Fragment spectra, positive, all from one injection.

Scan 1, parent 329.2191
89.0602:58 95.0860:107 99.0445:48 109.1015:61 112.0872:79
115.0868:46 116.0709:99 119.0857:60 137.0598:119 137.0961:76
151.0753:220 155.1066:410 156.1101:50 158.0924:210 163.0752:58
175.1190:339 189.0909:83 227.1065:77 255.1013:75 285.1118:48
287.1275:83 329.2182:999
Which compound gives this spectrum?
Ion C15H29N4O4+, likely [M+H]+ of C15H28N4O4; structure open. Class: Carboxylic acids and derivatives. (p = 0.95). Observed at 154 s.

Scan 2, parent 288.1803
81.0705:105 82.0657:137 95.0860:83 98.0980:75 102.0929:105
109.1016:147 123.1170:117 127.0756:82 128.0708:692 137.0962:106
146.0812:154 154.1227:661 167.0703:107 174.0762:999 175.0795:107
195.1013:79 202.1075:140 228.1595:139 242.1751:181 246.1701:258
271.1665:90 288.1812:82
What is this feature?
Ion C14H26NO5+, likely [M+H]+ of C14H25NO5; structure open. (p = 0.91). Observed at 140 s.

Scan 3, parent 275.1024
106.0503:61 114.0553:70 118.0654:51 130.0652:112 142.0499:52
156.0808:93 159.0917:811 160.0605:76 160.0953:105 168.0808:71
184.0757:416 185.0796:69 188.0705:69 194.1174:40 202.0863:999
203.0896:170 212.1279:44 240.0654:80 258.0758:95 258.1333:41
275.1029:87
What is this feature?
Best formula C14H14N2O4 as [M+H]+; not identified further. Observed at 135 s.

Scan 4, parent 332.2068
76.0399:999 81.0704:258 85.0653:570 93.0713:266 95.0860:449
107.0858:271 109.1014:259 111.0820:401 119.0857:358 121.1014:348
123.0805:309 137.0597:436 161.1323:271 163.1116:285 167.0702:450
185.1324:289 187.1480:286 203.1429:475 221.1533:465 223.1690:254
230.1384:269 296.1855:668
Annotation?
Ion C16H30NO6+, likely [M+H]+ of C16H29NO6; structure open. (p = 0.93). Observed at 149 s.

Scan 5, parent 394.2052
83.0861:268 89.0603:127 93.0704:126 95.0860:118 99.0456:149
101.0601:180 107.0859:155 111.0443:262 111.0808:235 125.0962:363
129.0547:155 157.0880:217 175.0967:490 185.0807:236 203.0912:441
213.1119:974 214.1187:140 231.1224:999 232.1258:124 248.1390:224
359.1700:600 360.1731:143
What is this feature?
The ion is C17H32NO9+. (p = 0.98). Observed at 187 s.

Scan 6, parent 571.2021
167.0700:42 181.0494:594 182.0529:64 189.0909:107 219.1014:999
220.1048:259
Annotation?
The ion is C26H35O14+. (p = 0.96). Observed at 143 s.

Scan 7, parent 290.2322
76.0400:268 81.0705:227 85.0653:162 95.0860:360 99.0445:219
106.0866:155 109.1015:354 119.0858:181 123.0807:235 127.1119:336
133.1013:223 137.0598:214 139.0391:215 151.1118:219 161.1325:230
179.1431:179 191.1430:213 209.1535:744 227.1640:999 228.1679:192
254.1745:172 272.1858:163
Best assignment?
The ion is C15H32NO4+. (p = 0.96). Observed at 161 s.

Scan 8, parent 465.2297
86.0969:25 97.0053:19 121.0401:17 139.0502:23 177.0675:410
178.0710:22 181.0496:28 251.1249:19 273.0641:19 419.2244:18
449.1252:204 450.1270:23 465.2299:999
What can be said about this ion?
Ion C19H38NaO11+, likely [M+Na]+ of C19H38O11; structure open. This ion alone may not settle the call. (p = 0.91). Observed at 150 s.

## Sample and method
Listed for the study as a whole: Homo sapiens, environmental samples
Instrument: Orbitrap (Q-Exactive)
Study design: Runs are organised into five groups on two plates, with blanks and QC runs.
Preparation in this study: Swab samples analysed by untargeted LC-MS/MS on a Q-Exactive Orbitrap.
Material: swab
